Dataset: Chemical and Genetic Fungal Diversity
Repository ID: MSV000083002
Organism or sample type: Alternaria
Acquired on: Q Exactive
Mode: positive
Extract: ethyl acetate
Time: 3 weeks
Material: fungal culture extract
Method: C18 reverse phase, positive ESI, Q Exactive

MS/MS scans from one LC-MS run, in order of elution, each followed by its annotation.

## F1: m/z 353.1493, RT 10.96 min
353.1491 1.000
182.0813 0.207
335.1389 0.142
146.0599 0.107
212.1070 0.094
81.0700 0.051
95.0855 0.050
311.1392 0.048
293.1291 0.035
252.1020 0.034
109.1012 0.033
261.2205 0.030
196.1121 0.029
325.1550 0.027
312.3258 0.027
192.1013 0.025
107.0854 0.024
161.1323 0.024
C20H21N2O4+; most likely C20H20N2O4 as [M+H]+. No structure assigned. Confidence 0.94.
Assigned peaks: 81.0700 = C6H9+; 95.0855 = C7H11+; 107.0854 = C8H11+; 109.1012 = C8H13+; 146.0599 = C9H8NO+; 161.1323 = C12H17+; 182.0813 = C9H12NO3+; 192.1013 = C11H14NO2+; 196.1121 = C14H14N+; 212.1070 = C14H14NO+; 252.1020 = C16H14NO2+; 293.1291 = C18H17N2O2+ (C2H4O2 lost); 311.1392 = C18H19N2O3+ (C2H2O lost); 325.1550 = C19H21N2O3+ (CO lost); 335.1389 = C20H19N2O3+ (H2O lost); 353.1491 = precursor

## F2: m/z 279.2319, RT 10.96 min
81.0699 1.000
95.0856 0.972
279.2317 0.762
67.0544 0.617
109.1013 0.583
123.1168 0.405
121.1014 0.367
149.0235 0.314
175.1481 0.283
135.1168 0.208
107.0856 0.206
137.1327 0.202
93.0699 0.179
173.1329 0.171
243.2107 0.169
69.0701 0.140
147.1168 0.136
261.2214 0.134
Ion formula C18H31O2+; adduct and structure open. Class: Fatty Acyls. Confidence 1.00.
Assigned peaks: 67.0544 = C5H7+; 69.0701 = C5H9+; 81.0699 = C6H9+; 93.0699 = C7H9+; 95.0856 = C7H11+; 107.0856 = C8H11+; 109.1013 = C8H13+; 137.1327 = C10H17+; 175.1481 = C13H19+; 243.2107 = C18H27+ (2 H2O lost); 261.2214 = C18H29O+ (H2O lost); 279.2317 = precursor

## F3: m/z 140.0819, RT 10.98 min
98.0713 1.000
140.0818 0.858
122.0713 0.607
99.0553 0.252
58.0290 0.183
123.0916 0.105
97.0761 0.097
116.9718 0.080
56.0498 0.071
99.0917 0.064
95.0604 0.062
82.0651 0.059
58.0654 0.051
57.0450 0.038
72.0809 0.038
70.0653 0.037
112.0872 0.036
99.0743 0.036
Ion formula C6H10N3O+; adduct and structure open. Confidence 0.99.
Assigned peaks: 56.0498 = C3H6N+ (C3H4N2O lost); 58.0290 = C2H4NO+ (C4H6N2 lost); 58.0654 = C3H8N+ (C3H2N2O lost); 82.0651 = C5H8N+ (CH2N2O lost); 95.0604 = C5H7N2+ (CH3NO lost); 97.0761 = C5H9N2+ (HNCO lost); 98.0713 = C4H8N3+ (C2H2O lost); 99.0553 = C4H7N2O+ (C2H3N lost); 122.0713 = C6H8N3+ (H2O lost); 140.0818 = precursor

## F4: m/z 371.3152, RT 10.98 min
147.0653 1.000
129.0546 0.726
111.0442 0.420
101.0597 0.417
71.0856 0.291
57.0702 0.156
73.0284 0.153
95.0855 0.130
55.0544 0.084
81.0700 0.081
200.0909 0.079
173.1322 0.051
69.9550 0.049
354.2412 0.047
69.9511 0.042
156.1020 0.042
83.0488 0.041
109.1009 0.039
Level 3: C22H42O4 | [M+H]+ | Di(2-ethylhexyl) adipate or isomer | CCCCC(CC)COC(=O)CCCCC(=O)OCC(CC)CCCC. (Lipids and lipid-like molecules / Fatty Acyls).
Assigned peaks: 55.0544 = C4H7+; 57.0702 = C4H9+; 71.0856 = C5H11+; 101.0597 = C5H9O2+; 111.0442 = C6H7O2+; 129.0546 = C6H9O3+; 147.0653 = C6H11O4+

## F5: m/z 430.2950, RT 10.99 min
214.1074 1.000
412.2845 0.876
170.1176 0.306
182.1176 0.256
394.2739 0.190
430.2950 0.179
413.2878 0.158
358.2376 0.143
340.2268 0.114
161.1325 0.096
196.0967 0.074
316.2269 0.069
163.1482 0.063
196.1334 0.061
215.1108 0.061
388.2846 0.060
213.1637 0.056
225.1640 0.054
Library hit: CCC(C)c1c(O)c(C(=O)C2C3C(C)CC(C)CC3C=CC2C2(C)OC2C)c(O)n1C; C26H39NO4; [M+H]+.
Assigned peaks: 161.1325 = C12H17+; 163.1482 = C12H19+; 170.1176 = C9H16NO2+ from *c1c(O)c(C(C)CC)n(C)c1O; 182.1176 = C10H16NO2+; 196.0967 = C10H14NO3+ from *C(=O)c1c(O)c(C(C)CC)n(C)c1O; 196.1334 = C11H18NO2+; 213.1637 = C16H21+; 214.1074 = C10H16NO4+; 225.1640 = C17H21+; 316.2269 = C20H30NO2+; 340.2268 = C22H30NO2+ (C4H10O2 lost); 358.2376 = C22H32NO3+ from *C1C=CC2CC(C)CC(C)C2C1C(=O)c1c(O)c(C(C)CC)n(C)c1O; 388.2846 = C24H38NO3+ (C2H2O lost); 394.2739 = C26H36NO2+ (2 H2O lost); 412.2845 = C26H38NO3+ (H2O lost); 430.2950 = precursor

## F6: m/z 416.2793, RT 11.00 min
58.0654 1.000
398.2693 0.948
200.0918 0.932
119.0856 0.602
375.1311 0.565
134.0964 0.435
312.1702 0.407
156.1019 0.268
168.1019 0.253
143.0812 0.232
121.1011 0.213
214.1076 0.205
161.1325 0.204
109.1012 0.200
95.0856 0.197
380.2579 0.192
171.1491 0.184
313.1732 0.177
C25H38NO4+; most likely C25H37NO4 as [M+H]+. No structure assigned. Confidence 0.96.
Assigned peaks: 58.0654 = C3H8N+; 95.0856 = C7H11+; 109.1012 = C8H13+; 119.0856 = C9H11+; 134.0964 = C9H12N+; 156.1019 = C8H14NO2+; 161.1325 = C12H17+; 168.1019 = C9H14NO2+; 200.0918 = C9H14NO4+; 214.1076 = C10H16NO4+; 380.2579 = C25H34NO2+ (2 H2O lost); 398.2693 = C25H36NO3+ (H2O lost)
Possible structures for C25H37NO4 [M+H]+ (probability): CC1CC(C)C2C(C=CC(C3(C)OC3C)C2C(=O)C2=C(O)C(C(C)C)N(C)C2=O)C1 (27%); other (73%)

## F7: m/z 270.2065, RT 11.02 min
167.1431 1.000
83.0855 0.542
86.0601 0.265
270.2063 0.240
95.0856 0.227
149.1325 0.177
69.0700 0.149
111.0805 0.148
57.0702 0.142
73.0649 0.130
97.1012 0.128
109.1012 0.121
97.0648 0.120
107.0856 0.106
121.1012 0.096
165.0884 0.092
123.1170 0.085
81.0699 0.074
Ion formula C15H28NO3+; adduct and structure open. Confidence 0.96.
Assigned peaks: 57.0702 = C4H9+; 69.0700 = C5H9+; 73.0649 = C4H9O+; 81.0699 = C6H9+; 83.0855 = C6H11+; 86.0601 = C4H8NO+; 95.0856 = C7H11+; 97.0648 = C6H9O+; 97.1012 = C7H13+; 107.0856 = C8H11+; 109.1012 = C8H13+; 111.0805 = C7H11O+; 149.1325 = C11H17+; 167.1431 = C11H19O+; 270.2063 = precursor

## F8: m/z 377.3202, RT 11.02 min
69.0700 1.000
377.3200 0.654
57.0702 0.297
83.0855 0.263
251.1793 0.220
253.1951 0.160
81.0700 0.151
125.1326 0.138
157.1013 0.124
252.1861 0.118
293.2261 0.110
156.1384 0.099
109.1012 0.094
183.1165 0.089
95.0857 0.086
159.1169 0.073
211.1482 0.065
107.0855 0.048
Ion formula C28H41+; adduct and structure open. Class: Steroids and steroid derivatives. Confidence 1.00.
Assigned peaks: 57.0702 = C4H9+; 69.0700 = C5H9+; 81.0700 = C6H9+; 83.0855 = C6H11+; 95.0857 = C7H11+; 107.0855 = C8H11+; 109.1012 = C8H13+; 125.1326 = C9H17+; 157.1013 = C12H13+; 159.1169 = C12H15+; 183.1165 = C14H15+; 211.1482 = C16H19+; 251.1793 = C19H23+; 253.1951 = C19H25+; 293.2261 = C22H29+ (C6H12 lost); 377.3200 = precursor

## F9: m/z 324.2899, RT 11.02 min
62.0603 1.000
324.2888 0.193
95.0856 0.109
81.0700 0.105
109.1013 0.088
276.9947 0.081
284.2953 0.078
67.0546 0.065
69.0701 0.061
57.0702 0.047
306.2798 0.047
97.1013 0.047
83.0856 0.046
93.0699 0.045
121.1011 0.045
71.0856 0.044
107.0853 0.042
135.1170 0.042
Lipid NAE 18:2 (C20H37NO2, [M+H]+); chains and positions are not fixed. Confidence 0.95.
Assigned peaks: 57.0702 = C4H9+; 62.0603 = C2H8NO+; 67.0546 = C5H7+; 69.0701 = C5H9+; 71.0856 = C5H11+; 81.0700 = C6H9+; 83.0856 = C6H11+; 93.0699 = C7H9+; 95.0856 = C7H11+; 97.1013 = C7H13+; 107.0853 = C8H11+; 109.1013 = C8H13+; 306.2798 = C20H36NO+ (H2O lost); 324.2888 = precursor

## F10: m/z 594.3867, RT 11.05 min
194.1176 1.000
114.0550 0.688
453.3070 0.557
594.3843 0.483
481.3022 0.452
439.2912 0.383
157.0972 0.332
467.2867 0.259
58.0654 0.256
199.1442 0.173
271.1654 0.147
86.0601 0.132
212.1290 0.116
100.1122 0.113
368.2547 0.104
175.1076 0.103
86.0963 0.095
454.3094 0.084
C30H52N5O7+; most likely C30H51N5O7 as [M+H]+. No structure assigned. Class: Peptidomimetics. Confidence 0.98.
Assigned peaks: 58.0654 = C3H8N+; 86.0601 = C4H8NO+; 86.0963 = C5H12N+; 100.1122 = C6H14N+; 114.0550 = C5H8NO2+; 157.0972 = C7H13N2O2+; 175.1076 = C7H15N2O3+; 194.1176 = C11H16NO2+; 199.1442 = C10H19N2O2+; 212.1290 = C11H18NO3+; 271.1654 = C13H23N2O4+; 368.2547 = C19H34N3O4+; 439.2912 = C22H39N4O5+; 453.3070 = C23H41N4O5+; 467.2867 = C23H39N4O6+; 481.3022 = C24H41N4O6+; 594.3843 = precursor
Possible structures for C30H51N5O7 [M+H]+ (probability): Destruxin B, CCC(C)C1N=C(O)C2CCCN2C(=O)C(CC(C)C)OC(=O)CCN=C(O)C(C)N(C)C(=O)C(C(C)C)N(C)C1=O (10%); Bursaphelocide-B, CCC(C)C1N=C(O)C2CCCN2C(=O)C(C(C)CC)OC(=O)CCN=C(O)C(C)N(C)C(=O)C(C(C)C)N(C)C1=O (5%); other (85%)

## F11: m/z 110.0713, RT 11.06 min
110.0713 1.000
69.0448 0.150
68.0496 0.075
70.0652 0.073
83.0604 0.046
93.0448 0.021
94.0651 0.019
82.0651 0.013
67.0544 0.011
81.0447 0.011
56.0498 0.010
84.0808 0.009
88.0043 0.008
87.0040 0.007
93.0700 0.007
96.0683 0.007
Ion formula C5H8N3+; adduct and structure open. Confidence 1.00.
Assigned peaks: 56.0498 = C3H6N+ (C2H2N2 lost); 68.0496 = C4H6N+ (CH2N2 lost); 69.0448 = C3H5N2+ (C2H3N lost); 70.0652 = C4H8N+ (CN2 lost); 81.0447 = C4H5N2+ (CH3N lost); 83.0604 = C4H7N2+ (HCN lost); 93.0448 = C5H5N2+ (NH3 lost); 110.0713 = precursor

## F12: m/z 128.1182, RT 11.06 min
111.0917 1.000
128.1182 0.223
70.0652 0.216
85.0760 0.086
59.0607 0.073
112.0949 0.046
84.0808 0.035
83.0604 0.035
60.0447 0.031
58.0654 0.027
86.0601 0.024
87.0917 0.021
Ion formula C6H14N3+; adduct and structure open. Confidence 1.00.
Assigned peaks: 59.0607 = C2H7N2+ (C4H7N lost); 70.0652 = C4H8N+ (C2H6N2 lost); 85.0760 = C4H9N2+ (C2H5N lost); 111.0917 = C6H11N2+ (NH3 lost); 128.1182 = precursor
Possible structures for C6H13N3 [M+H]+ (probability): 2-(2-methyl-4,5-dihydroimidazol-1-yl)ethanamine, CC1=NCCN1CCN (10%); other (90%)

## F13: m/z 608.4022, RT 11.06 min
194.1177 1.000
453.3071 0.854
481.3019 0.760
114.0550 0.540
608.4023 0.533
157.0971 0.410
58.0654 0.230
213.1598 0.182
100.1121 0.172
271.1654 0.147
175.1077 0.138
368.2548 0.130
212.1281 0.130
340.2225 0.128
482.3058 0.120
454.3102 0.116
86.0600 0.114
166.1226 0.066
C31H54N5O7+; most likely C31H53N5O7 as [M+H]+. No structure assigned. Class: Peptidomimetics. Confidence 1.00.
Assigned peaks: 58.0654 = C3H8N+; 86.0600 = C4H8NO+; 100.1121 = C6H14N+; 114.0550 = C5H8NO2+; 157.0971 = C7H13N2O2+; 166.1226 = C10H16NO+; 175.1077 = C7H15N2O3+; 194.1177 = C11H16NO2+; 212.1281 = C11H18NO3+; 213.1598 = C11H21N2O2+; 271.1654 = C13H23N2O4+; 340.2225 = C17H30N3O4+; 368.2548 = C19H34N3O4+; 453.3071 = C23H41N4O5+; 481.3019 = C24H41N4O6+; 608.4023 = precursor
Possible structures for C31H53N5O7 [M+H]+ (probability): CCC(C)C1NC(=O)C2CCCN2C(=O)C(C(C)CC)OC(=O)CCNC(=O)C(C)N(C)C(=O)C(C(C)CC)N(C)C1=O (7%); CCC(C)C1N=C(O)C2CCCN2C(=O)C(CC(C)C)OC(=O)CCN=C(O)C(C)N(C)C(=O)C(C(C)CC)N(C)C1=O (6%); other (87%)

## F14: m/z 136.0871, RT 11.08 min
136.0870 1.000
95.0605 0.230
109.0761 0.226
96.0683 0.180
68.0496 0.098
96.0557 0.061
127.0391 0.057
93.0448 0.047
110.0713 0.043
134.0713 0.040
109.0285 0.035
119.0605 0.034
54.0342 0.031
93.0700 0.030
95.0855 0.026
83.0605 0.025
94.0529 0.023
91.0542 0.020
Ion formula C7H10N3+; adduct and structure open. Confidence 1.00.
Assigned peaks: 54.0342 = C3H4N+ (C4H6N2 lost); 68.0496 = C4H6N+ (C3H4N2 lost); 83.0605 = C4H7N2+ (C3H3N lost); 93.0448 = C5H5N2+ (C2H5N lost); 95.0605 = C5H7N2+ (C2H3N lost); 96.0557 = C4H6N3+ (C3H4 lost); 109.0761 = C6H9N2+ (HCN lost); 110.0713 = C5H8N3+ (C2H2 lost); 119.0605 = C7H7N2+ (NH3 lost); 136.0870 = precursor

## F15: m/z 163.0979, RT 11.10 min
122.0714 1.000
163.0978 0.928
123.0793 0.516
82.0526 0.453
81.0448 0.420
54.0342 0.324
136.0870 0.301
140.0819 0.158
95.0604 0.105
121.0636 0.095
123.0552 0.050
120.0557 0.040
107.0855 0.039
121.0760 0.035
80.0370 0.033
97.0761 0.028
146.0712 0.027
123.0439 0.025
Ion formula C8H11N4+; adduct and structure open. Confidence 1.00.
Assigned peaks: 54.0342 = C3H4N+; 81.0448 = C4H5N2+ (C4H6N2 lost); 95.0604 = C5H7N2+ (C3H4N2 lost); 122.0714 = C6H8N3+ (C2H3N lost); 123.0793 = C6H9N3+•; 136.0870 = C7H10N3+ (HCN lost); 163.0978 = precursor

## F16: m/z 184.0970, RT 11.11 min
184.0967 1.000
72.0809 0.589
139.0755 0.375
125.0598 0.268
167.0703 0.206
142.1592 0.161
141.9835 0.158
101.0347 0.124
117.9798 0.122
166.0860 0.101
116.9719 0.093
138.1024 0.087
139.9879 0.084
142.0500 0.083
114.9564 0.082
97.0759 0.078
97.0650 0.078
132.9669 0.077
Ion formula C9H14NO3+; adduct and structure open. Confidence 0.99.
Assigned peaks: 72.0809 = C4H10N+; 97.0650 = C6H9O+ (C3H5NO2 lost); 125.0598 = C7H9O2+ (C2H5NO lost); 139.0755 = C8H11O2+ (CH3NO lost); 142.0500 = C6H8NO3+ (C3H6 lost); 166.0860 = C9H12NO2+ (H2O lost); 167.0703 = C9H11O3+ (NH3 lost); 184.0967 = precursor

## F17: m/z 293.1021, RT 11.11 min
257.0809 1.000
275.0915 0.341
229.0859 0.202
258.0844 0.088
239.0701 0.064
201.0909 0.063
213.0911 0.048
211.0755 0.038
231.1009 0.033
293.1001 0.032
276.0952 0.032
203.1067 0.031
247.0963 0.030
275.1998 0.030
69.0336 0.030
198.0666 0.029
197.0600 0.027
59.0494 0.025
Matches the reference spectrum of Altenuene. Formula C15H16O6, ion [M+H]+, structure c12cc(OC)cc(O)c1C(=O)OC1(C)CC(O)C(O)C=C21. Belongs to Organoheterocyclic compounds > Benzopyrans.
Assigned peaks: 69.0336 = C4H5O+; 203.1067 = C13H15O2+ (C2H2O4 lost); 213.0911 = C14H13O2+ (CH4O4 lost); 229.0859 = C14H13O3+ (CH2O2 + H2O lost); 231.1009 = C14H15O3+ (CH2O3 lost); 239.0701 = C15H11O3+ (3 H2O lost); 247.0963 = C14H15O4+ (CH2O2 lost); 257.0809 = C15H13O4+ (2 H2O lost); 275.0915 = C15H15O5+ (H2O lost); 293.1001 = precursor

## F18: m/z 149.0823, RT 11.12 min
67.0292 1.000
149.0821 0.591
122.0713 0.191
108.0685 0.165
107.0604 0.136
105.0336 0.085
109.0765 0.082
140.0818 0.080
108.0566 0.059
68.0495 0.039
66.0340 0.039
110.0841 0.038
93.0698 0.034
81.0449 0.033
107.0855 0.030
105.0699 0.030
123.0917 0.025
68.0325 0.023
Ion formula C7H9N4+; adduct and structure open. Confidence 1.00.
Assigned peaks: 67.0292 = C3H3N2+ (C4H6N2 lost); 107.0604 = C6H7N2+ (CH2N2 lost); 108.0566 = C5H6N3+ (C2H3N lost); 108.0685 = C6H8N2+•; 109.0765 = C6H9N2+ (CN2 lost); 122.0713 = C6H8N3+ (HCN lost); 149.0821 = precursor

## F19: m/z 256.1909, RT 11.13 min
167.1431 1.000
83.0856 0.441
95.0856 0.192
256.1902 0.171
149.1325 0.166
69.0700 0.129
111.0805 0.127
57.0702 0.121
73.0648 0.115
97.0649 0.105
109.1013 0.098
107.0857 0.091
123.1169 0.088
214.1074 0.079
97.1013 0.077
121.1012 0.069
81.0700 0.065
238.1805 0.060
Ion formula C14H26NO3+; adduct and structure open. Confidence 1.00.
Assigned peaks: 57.0702 = C4H9+; 69.0700 = C5H9+; 73.0648 = C4H9O+; 81.0700 = C6H9+; 83.0856 = C6H11+; 95.0856 = C7H11+; 97.0649 = C6H9O+; 97.1013 = C7H13+; 107.0857 = C8H11+; 109.1013 = C8H13+; 111.0805 = C7H11O+; 149.1325 = C11H17+; 167.1431 = C11H19O+ (C3H7NO2 lost); 238.1805 = C14H24NO2+ (H2O lost); 256.1902 = precursor

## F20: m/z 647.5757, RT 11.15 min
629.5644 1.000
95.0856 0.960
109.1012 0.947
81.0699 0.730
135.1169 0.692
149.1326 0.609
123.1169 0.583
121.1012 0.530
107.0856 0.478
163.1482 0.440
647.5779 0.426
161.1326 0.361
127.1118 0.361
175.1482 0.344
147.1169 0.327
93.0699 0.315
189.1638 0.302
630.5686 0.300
The ion is best explained as C45H75O2+.
Assigned peaks: 81.0699 = C6H9+; 93.0699 = C7H9+; 95.0856 = C7H11+; 107.0856 = C8H11+; 109.1012 = C8H13+; 127.1118 = C8H15O+; 149.1326 = C11H17+; 161.1326 = C12H17+; 163.1482 = C12H19+; 175.1482 = C13H19+; 189.1638 = C14H21+; 629.5644 = C45H73O+ (H2O lost); 647.5779 = precursor

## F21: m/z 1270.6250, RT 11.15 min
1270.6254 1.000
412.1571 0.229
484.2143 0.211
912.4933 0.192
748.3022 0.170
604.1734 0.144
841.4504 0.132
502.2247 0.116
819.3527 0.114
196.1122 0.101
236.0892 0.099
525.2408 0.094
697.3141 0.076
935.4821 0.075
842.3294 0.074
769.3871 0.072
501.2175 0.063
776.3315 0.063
Not annotated.

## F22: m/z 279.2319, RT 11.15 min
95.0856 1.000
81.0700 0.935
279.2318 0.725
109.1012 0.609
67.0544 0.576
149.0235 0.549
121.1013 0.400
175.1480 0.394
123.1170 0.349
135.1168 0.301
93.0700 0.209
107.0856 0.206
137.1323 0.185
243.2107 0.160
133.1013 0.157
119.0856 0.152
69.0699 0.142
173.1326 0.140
Ion formula C18H31O2+; adduct and structure open. Class: Fatty Acyls. Possibly formed in the source. Confidence 1.00.
Assigned peaks: 67.0544 = C5H7+; 69.0699 = C5H9+; 81.0700 = C6H9+; 93.0700 = C7H9+; 95.0856 = C7H11+; 107.0856 = C8H11+; 109.1012 = C8H13+; 119.0856 = C9H11+; 137.1323 = C10H17+; 175.1480 = C13H19+; 243.2107 = C18H27+ (2 H2O lost); 279.2318 = precursor

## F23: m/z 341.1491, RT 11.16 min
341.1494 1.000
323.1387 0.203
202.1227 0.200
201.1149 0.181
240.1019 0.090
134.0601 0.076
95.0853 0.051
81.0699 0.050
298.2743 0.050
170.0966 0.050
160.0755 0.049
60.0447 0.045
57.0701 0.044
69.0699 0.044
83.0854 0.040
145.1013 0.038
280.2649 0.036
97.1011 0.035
C19H21N2O4+; most likely C19H20N2O4 as [M+H]+. No structure assigned. Confidence 0.95.
Assigned peaks: 57.0701 = C4H9+; 60.0447 = C2H6NO+; 69.0699 = C5H9+; 81.0699 = C6H9+; 83.0854 = C6H11+; 95.0853 = C7H11+; 97.1011 = C7H13+; 134.0601 = C8H8NO+; 145.1013 = C11H13+; 160.0755 = C10H10NO+; 170.0966 = C12H12N+; 201.1149 = C13H15NO+•; 202.1227 = C13H16NO+; 240.1019 = C15H14NO2+; 323.1387 = C19H19N2O3+ (H2O lost); 341.1494 = precursor
Possible structures for C19H20N2O4 [M+H]+ (probability): CC(=O)C1=C(O)C2C3C(=O)c4c(N)cccc4CC3C(C)(C)N2C1=O (in silico) (22%); other (78%)

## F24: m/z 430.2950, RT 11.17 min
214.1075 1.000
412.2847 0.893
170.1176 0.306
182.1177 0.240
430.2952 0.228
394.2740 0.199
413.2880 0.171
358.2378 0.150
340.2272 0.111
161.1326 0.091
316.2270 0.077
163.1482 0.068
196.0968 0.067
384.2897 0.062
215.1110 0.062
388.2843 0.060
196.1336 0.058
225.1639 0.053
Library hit: c1(C(=O)C2C3C(C)CC(C)CC3C=CC2C2(C)OC2C)c(O)c(C(C)CC)n(C)c1O; C26H39NO4; [M+H]+.
Assigned peaks: 161.1326 = C12H17+; 163.1482 = C12H19+; 170.1176 = C9H16NO2+ from *c1c(O)c(C(C)CC)n(C)c1O; 182.1177 = C10H16NO2+; 196.0968 = C10H14NO3+ from *C(=O)c1c(O)c(C(C)CC)n(C)c1O; 196.1336 = C11H18NO2+; 214.1075 = C10H16NO4+; 225.1639 = C17H21+; 316.2270 = C20H30NO2+; 340.2272 = C22H30NO2+ (C4H10O2 lost); 358.2378 = C22H32NO3+ from *C1C=CC2CC(C)CC(C)C2C1C(=O)c1c(O)c(C(C)CC)n(C)c1O; 384.2897 = C25H38NO2+ (CH2O2 lost); 388.2843 = C24H38NO3+ (C2H2O lost); 394.2740 = C26H36NO2+ (2 H2O lost); 412.2847 = C26H38NO3+ (H2O lost); 430.2952 = precursor

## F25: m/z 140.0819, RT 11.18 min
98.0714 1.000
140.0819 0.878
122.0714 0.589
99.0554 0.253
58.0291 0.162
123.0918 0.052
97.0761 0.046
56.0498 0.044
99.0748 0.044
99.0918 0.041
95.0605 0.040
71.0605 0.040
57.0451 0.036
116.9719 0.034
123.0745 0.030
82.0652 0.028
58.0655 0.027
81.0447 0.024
C6H10N3O+; most likely C6H9N3O as [M+H]+. No structure assigned. Confidence 0.85.
Assigned peaks: 56.0498 = C3H6N+ (C3H4N2O lost); 58.0291 = C2H4NO+ (C4H6N2 lost); 97.0761 = C5H9N2+ (HNCO lost); 98.0714 = C4H8N3+ (C2H2O lost); 99.0554 = C4H7N2O+ (C2H3N lost); 122.0714 = C6H8N3+ (H2O lost); 140.0819 = precursor

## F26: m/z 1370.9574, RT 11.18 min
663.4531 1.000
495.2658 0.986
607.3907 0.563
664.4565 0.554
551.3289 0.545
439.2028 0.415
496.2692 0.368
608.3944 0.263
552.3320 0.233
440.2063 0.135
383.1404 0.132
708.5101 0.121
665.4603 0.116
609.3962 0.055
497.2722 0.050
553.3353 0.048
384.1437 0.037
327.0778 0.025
Unassigned.

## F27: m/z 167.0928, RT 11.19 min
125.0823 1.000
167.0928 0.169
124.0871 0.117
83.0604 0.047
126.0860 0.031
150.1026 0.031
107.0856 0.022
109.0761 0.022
C7H11N4O+; most likely C7H10N4O as [M+H]+. No structure assigned. Class: Organonitrogen compounds. Confidence 0.95.
Assigned peaks: 83.0604 = C4H7N2+ (C3H4N2O lost); 124.0871 = C6H10N3+ (HNCO lost); 125.0823 = C5H9N4+ (C2H2O lost); 167.0928 = precursor
Possible structures for C7H10N4O [M+H]+ (probability): CC(=O)Nc1nc(C)nc(C)n1 (in silico) (6%); CC(=O)Nc1nnc(C)c(C)n1 (in silico) (5%); N-[6-(methylamino)pyrimidin-4-yl]acetamide, CNc1cc(NC(C)=O)ncn1 (4%); other (85%)

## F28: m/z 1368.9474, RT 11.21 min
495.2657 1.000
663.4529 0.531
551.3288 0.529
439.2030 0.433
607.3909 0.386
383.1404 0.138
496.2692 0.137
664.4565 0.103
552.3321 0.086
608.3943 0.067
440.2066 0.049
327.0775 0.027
No annotation.

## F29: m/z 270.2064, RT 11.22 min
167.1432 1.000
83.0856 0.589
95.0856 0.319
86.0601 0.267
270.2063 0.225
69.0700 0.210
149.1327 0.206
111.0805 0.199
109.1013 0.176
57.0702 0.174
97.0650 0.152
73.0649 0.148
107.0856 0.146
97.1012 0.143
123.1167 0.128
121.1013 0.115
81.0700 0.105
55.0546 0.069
Ion formula C15H28NO3+; adduct and structure open. Confidence 0.96.
Assigned peaks: 55.0546 = C4H7+; 57.0702 = C4H9+; 69.0700 = C5H9+; 73.0649 = C4H9O+; 81.0700 = C6H9+; 83.0856 = C6H11+; 86.0601 = C4H8NO+; 95.0856 = C7H11+; 97.0650 = C6H9O+; 97.1012 = C7H13+; 107.0856 = C8H11+; 109.1013 = C8H13+; 111.0805 = C7H11O+; 149.1327 = C11H17+; 167.1432 = C11H19O+; 270.2063 = precursor
